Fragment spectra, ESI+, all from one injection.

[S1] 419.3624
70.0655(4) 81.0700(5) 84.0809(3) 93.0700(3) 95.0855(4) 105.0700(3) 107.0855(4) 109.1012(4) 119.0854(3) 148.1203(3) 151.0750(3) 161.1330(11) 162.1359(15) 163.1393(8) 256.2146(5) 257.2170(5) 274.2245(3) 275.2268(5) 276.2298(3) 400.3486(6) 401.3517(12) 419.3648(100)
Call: Formula only (level 4): C26H46N2O2, [M+H]+. It comes off at 562 s.
Fragment ions: 70.0655 C4H8N+ | 81.0700 C6H9+ | 84.0809 C5H10N+ | 93.0700 C7H9+ | 95.0855 C7H11+ | 105.0700 C8H9+ | 107.0855 C8H11+ | 109.1012 C8H13+ | 119.0854 C9H11+ | 151.0750 C9H11O2+ | 161.1330 C12H17+ | 401.3517 C26H45N2O+ (loss of H2O) | 419.3648 C26H47N2O2+ (precursor)

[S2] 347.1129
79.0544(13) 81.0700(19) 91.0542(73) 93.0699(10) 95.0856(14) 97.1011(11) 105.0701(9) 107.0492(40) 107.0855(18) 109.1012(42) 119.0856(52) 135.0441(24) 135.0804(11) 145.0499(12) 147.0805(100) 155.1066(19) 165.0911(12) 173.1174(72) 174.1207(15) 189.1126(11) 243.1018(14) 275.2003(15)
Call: Best ion formula, uncertain: C18H19O7+. It comes off at 585 s.
Fragment ions: 79.0544 C6H7+ | 81.0700 C6H9+ | 91.0542 C7H7+ | 93.0699 C7H9+ | 95.0856 C7H11+ | 97.1011 C7H13+ | 105.0701 C8H9+ | 107.0492 C7H7O+ | 107.0855 C8H11+ | 109.1012 C8H13+ | 119.0856 C9H11+ | 135.0441 C8H7O2+ | 135.0804 C9H11O+ | 145.0499 C6H9O4+ | 147.0805 C10H11O+ | 165.0911 C10H13O2+ | 243.1018 C15H15O3+

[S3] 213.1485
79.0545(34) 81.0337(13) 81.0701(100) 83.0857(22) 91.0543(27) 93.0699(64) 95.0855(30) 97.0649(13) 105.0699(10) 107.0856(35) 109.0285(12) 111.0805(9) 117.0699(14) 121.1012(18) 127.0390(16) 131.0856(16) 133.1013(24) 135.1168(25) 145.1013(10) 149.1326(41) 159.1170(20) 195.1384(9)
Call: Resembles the [M+H-H2O]+ spectrum of Brassylic acid (O=C(O)CCCCCCCCCCCC(=O)O, m/z 227.1642); the precursor differs by -CH2. Ion formula C12H21O3+. Treat the relationship as a lead only. It comes off at 583 s.
Fragment ions: 79.0545 C6H7+ | 81.0701 C6H9+ | 83.0857 C6H11+ | 91.0543 C7H7+ | 93.0699 C7H9+ | 95.0855 C7H11+ | 97.0649 C6H9O+ | 105.0699 C8H9+ | 107.0856 C8H11+ | 111.0805 C7H11O+ | 117.0699 C9H9+ (loss of C3H12O3) | 121.1012 C9H13+ (loss of C3H8O3) | 131.0856 C10H11+ (loss of C2H10O3) | 133.1013 C10H13+ (loss of C2H8O3) | 135.1168 C10H15+ (loss of C2H6O3) | 145.1013 C11H13+ (loss of CH8O3) | 149.1326 C11H17+ (loss of CH2O2 + H2O) | 159.1170 C12H15+ (loss of 3 H2O) | 195.1384 C12H19O2+ (loss of H2O)

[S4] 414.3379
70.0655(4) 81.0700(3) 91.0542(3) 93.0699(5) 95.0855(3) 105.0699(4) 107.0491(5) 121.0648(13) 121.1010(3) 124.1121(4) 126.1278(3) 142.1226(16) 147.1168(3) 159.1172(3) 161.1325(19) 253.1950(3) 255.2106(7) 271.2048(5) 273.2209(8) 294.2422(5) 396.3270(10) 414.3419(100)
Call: No confident match or formula. It comes off at 566 s.

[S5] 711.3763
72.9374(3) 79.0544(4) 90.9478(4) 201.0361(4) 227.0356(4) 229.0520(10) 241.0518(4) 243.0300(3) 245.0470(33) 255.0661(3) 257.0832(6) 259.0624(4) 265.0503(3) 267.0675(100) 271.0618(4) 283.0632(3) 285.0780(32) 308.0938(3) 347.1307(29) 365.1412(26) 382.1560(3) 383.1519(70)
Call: No annotation. It comes off at 583 s.

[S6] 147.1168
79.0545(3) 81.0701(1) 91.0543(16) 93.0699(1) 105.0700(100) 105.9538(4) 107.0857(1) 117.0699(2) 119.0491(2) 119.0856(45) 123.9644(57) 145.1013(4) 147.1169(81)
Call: Composition C11H15+; not identified further. It comes off at 598 s.
Fragment ions: 91.0543 C7H7+ (loss of C4H8) | 105.0700 C8H9+ (loss of C3H6) | 119.0856 C9H11+ (loss of C2H4) | 147.1169 C11H15+ (precursor)

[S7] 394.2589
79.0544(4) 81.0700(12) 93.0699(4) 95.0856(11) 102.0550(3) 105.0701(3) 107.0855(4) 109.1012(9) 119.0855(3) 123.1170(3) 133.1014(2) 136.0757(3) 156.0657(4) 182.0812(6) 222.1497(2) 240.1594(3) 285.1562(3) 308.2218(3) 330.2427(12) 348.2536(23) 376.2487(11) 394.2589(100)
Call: Composition C22H36NO5+; not identified further. It comes off at 574 s.
Fragment ions: 79.0544 C6H7+ | 81.0700 C6H9+ | 93.0699 C7H9+ | 95.0856 C7H11+ | 102.0550 C4H8NO2+ | 105.0701 C8H9+ | 107.0855 C8H11+ | 109.1012 C8H13+ | 119.0855 C9H11+ | 123.1170 C9H15+ | 133.1014 C10H13+ | 136.0757 C8H10NO+ | 156.0657 C7H10NO3+ | 182.0812 C9H12NO3+ | 222.1497 C13H20NO2+ | 240.1594 C13H22NO3+ | 285.1562 C14H23NO5+• | 308.2218 C18H30NO3+ (loss of C4H6O2) | 330.2427 C21H32NO2+ (loss of CH2O2 + H2O) | 348.2536 C21H34NO3+ (loss of CH2O2) | 376.2487 C22H34NO4+ (loss of H2O) | 394.2589 C22H36NO5+ (precursor)

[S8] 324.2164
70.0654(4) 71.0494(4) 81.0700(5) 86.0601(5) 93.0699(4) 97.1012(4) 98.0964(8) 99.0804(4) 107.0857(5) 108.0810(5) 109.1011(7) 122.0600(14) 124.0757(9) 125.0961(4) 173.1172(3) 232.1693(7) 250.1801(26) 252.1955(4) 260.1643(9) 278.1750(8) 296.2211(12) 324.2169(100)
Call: Best ion formula, uncertain: C18H30NO4+. It comes off at 587 s.
Fragment ions: 70.0654 C4H8N+ | 71.0494 C4H7O+ | 81.0700 C6H9+ | 86.0601 C4H8NO+ | 93.0699 C7H9+ | 97.1012 C7H13+ | 98.0964 C6H12N+ | 99.0804 C6H11O+ | 107.0857 C8H11+ | 108.0810 C7H10N+ | 109.1011 C8H13+ | 122.0600 C7H8NO+ | 124.0757 C7H10NO+ | 125.0961 C8H13O+ | 173.1172 C9H17O3+ | 232.1693 C15H22NO+ (loss of C3H8O3) | 250.1801 C15H24NO2+ (loss of C3H6O2) | 252.1955 C15H26NO2+ (loss of C3H4O2) | 260.1643 C16H22NO2+ (loss of C2H8O2) | 278.1750 C16H24NO3+ (loss of C2H6O) | 296.2211 C17H30NO3+ (loss of CO) | 324.2169 C18H30NO4+ (precursor)

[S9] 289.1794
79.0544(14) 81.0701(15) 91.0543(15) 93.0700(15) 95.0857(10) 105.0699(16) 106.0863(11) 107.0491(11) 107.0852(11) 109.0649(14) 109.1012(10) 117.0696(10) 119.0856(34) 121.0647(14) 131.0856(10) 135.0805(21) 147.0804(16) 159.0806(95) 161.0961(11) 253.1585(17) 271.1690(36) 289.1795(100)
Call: Composition C18H25O3+; not identified further. It comes off at 572 s.
Fragment ions: 79.0544 C6H7+ | 81.0701 C6H9+ | 91.0543 C7H7+ | 93.0700 C7H9+ | 95.0857 C7H11+ | 105.0699 C8H9+ | 107.0491 C7H7O+ | 107.0852 C8H11+ | 109.0649 C7H9O+ | 109.1012 C8H13+ | 117.0696 C9H9+ | 119.0856 C9H11+ | 121.0647 C8H9O+ | 131.0856 C10H11+ | 135.0805 C9H11O+ | 147.0804 C10H11O+ | 159.0806 C11H11O+ | 161.0961 C11H13O+ | 253.1585 C18H21O+ (loss of 2 H2O) | 271.1690 C18H23O2+ (loss of H2O) | 289.1795 C18H25O3+ (precursor)

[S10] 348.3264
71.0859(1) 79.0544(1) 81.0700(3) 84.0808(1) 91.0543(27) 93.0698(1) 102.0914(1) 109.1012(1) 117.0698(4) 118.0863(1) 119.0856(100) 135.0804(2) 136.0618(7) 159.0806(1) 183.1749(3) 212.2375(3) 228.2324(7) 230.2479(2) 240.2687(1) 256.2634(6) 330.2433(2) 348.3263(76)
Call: Composition C23H42NO+; not identified further. Class: Benzene and substituted derivatives. It comes off at 579 s.
Fragment ions: 91.0543 C7H7+ | 119.0856 C9H11+ | 228.2324 C14H30NO+ | 256.2634 C16H34NO+ (loss of C7H8) | 348.3263 C23H42NO+ (precursor)

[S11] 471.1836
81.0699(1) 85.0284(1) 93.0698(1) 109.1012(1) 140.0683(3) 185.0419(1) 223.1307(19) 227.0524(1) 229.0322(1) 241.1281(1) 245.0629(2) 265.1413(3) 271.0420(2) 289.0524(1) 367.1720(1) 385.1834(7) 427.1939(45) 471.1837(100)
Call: C20H32NaO11+; most likely C20H32O11 as [M+Na]+. No structure assigned. It comes off at 596 s.
Fragment ions: 223.1307 C11H20NaO3+ | 245.0629 C8H14NaO7+ | 265.1413 C13H22NaO4+ | 271.0420 C9H12NaO8+ | 385.1834 C17H30NaO8+ (loss of C3H2O3) | 427.1939 C19H32NaO9+ (loss of CO2) | 471.1837 C20H32NaO11+ (precursor)

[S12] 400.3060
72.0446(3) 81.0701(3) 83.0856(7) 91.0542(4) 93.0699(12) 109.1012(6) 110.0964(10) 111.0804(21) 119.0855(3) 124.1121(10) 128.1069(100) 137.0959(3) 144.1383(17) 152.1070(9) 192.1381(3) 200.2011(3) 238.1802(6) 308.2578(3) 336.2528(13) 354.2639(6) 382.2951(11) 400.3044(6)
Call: Best ion formula, uncertain: C22H42NO5+. It comes off at 559 s.
Fragment ions: 83.0856 C6H11+ | 93.0699 C7H9+ | 109.1012 C8H13+ | 110.0964 C7H12N+ | 111.0804 C7H11O+ | 124.1121 C8H14N+ | 128.1069 C7H14NO+ | 144.1383 C8H18NO+ | 152.1070 C9H14NO+ | 238.1802 C14H24NO2+ | 336.2528 C20H34NO3+ (loss of C2H8O2) | 354.2639 C20H36NO4+ (loss of C2H6O) | 382.2951 C22H40NO4+ (loss of H2O) | 400.3044 C22H42NO5+ (precursor)

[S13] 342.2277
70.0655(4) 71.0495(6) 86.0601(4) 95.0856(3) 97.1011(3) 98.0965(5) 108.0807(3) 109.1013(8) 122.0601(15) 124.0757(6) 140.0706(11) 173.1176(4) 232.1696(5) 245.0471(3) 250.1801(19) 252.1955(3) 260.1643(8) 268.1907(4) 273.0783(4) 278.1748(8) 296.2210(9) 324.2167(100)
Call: Composition C18H32NO5+; not identified further. It comes off at 586 s.
Fragment ions: 71.0495 C4H7O+ | 86.0601 C4H8NO+ | 98.0965 C6H12N+ | 109.1013 C8H13+ | 122.0601 C7H8NO+ | 124.0757 C7H10NO+ | 140.0706 C7H10NO2+ | 232.1696 C15H22NO+ | 250.1801 C15H24NO2+ (loss of C3H8O3) | 260.1643 C16H22NO2+ (loss of C2H10O3) | 278.1748 C16H24NO3+ (loss of C2H8O2) | 296.2210 C17H30NO3+ (loss of CH2O2) | 324.2167 C18H30NO4+ (loss of H2O)

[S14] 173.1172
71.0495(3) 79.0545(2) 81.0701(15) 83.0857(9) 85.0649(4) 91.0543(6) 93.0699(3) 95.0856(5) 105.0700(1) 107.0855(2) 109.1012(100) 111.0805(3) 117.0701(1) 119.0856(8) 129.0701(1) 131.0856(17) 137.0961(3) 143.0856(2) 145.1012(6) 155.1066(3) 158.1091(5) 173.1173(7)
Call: Composition C9H17O3+; not identified further. It comes off at 581 s.
Fragment ions: 81.0701 C6H9+ (loss of C3H8O3) | 83.0857 C6H11+ (loss of C3H6O3) | 91.0543 C7H7+ (loss of C2H10O3) | 95.0856 C7H11+ (loss of C2H6O3) | 109.1012 C8H13+ (loss of CH2O2 + H2O) | 119.0856 C9H11+ (loss of 3 H2O) | 173.1173 C9H17O3+ (precursor)

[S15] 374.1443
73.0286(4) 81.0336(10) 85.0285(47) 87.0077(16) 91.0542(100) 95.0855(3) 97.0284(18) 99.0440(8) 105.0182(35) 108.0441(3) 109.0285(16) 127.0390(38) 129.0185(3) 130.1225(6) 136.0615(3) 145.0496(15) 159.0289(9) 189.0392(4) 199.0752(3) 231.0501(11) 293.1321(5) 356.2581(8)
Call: Composition C16H24NO9+; not identified further. Class: Organooxygen compounds. It comes off at 559 s.
Fragment ions: 73.0286 C3H5O2+ | 81.0336 C5H5O+ | 85.0285 C4H5O2+ | 87.0077 C3H3O3+ | 91.0542 C7H7+ | 97.0284 C5H5O2+ | 99.0440 C5H7O2+ | 105.0182 C3H5O4+ | 109.0285 C6H5O2+ | 127.0390 C6H7O3+ | 145.0496 C6H9O4+ | 159.0289 C6H7O5+ | 231.0501 C9H11O7+

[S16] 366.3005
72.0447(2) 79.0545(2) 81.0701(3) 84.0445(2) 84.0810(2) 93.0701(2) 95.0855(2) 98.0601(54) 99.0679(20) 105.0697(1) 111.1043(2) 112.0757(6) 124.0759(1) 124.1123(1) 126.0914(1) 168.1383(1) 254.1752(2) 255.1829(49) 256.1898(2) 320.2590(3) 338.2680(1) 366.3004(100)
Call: Best ion formula, uncertain: C22H40NO3+. It comes off at 573 s.
Fragment ions: 81.0701 C6H9+ | 98.0601 C5H8NO+ | 112.0757 C6H10NO+ | 320.2590 C20H34NO2+ (loss of C2H6O) | 366.3004 C22H40NO3+ (precursor)

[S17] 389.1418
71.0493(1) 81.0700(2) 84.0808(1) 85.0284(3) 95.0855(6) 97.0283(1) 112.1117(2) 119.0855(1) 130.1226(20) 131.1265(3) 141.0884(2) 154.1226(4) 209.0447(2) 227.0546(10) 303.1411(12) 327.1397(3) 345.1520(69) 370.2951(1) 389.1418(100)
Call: C15H26NaO10+; most likely C15H26O10 as [M+Na]+. No structure assigned. Class: Fatty Acyls. It comes off at 562 s.
Fragment ions: 95.0855 C7H11+ | 303.1411 C12H24NaO7+ (loss of C3H2O3) | 345.1520 C14H26NaO8+ (loss of CO2) | 389.1418 C15H26NaO10+ (precursor)

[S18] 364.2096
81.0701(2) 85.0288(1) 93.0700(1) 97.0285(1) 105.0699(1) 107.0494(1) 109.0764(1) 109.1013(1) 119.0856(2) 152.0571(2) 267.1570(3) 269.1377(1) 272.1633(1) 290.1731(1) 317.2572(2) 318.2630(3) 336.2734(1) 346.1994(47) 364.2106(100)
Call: Composition C18H31NNaO5+; not identified further. Another ion of the same compound would help confirm this. It comes off at 587 s.
Fragment ions: 267.1570 C13H24NaO4+ (loss of C5H7NO) | 346.1994 C18H29NNaO4+ (loss of H2O) | 364.2106 C18H31NNaO5+ (precursor)

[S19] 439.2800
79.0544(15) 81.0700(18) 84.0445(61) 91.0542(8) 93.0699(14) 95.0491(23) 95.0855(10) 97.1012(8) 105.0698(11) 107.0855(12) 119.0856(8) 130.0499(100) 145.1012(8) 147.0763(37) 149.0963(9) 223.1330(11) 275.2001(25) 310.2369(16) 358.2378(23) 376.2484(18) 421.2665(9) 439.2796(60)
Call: C23H39N2O6+; most likely C23H38N2O6 as [M+H]+. No structure assigned. Class: Carboxylic acids and derivatives. It comes off at 565 s.
Fragment ions: 79.0544 C6H7+ | 81.0700 C6H9+ | 84.0445 C4H6NO+ | 91.0542 C7H7+ | 93.0699 C7H9+ | 95.0491 C6H7O+ | 95.0855 C7H11+ | 97.1012 C7H13+ | 105.0698 C8H9+ | 107.0855 C8H11+ | 119.0856 C9H11+ | 130.0499 C5H8NO3+ | 145.1012 C11H13+ | 147.0763 C5H11N2O3+ | 149.0963 C10H13O+ | 223.1330 C13H19O3+ | 275.2001 C18H27O2+ | 310.2369 C18H32NO3+ | 358.2378 C22H32NO3+ (loss of CH7NO3) | 376.2484 C22H34NO4+ (loss of CH5NO2) | 439.2796 C23H39N2O6+ (precursor)

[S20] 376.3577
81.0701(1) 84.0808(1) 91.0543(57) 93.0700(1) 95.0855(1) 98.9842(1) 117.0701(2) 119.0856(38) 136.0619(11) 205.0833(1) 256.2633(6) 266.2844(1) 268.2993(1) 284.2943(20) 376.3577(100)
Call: Composition C25H46NO+; not identified further. Class: Benzene and substituted derivatives. It comes off at 593 s.
Fragment ions: 91.0543 C7H7+ | 119.0856 C9H11+ | 256.2633 C16H34NO+ | 284.2943 C18H38NO+ (loss of C7H8) | 376.3577 C25H46NO+ (precursor)

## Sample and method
Organism: Solanum lycopersicum
Acquired on: Q Exactive
Preparation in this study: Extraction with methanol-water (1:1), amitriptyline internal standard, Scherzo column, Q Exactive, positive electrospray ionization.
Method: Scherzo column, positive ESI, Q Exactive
Extract: methanol-water (1:1)
Material: Seedling
Time: 48h
Title: Tomato Endophyte Positive Mode
MassIVE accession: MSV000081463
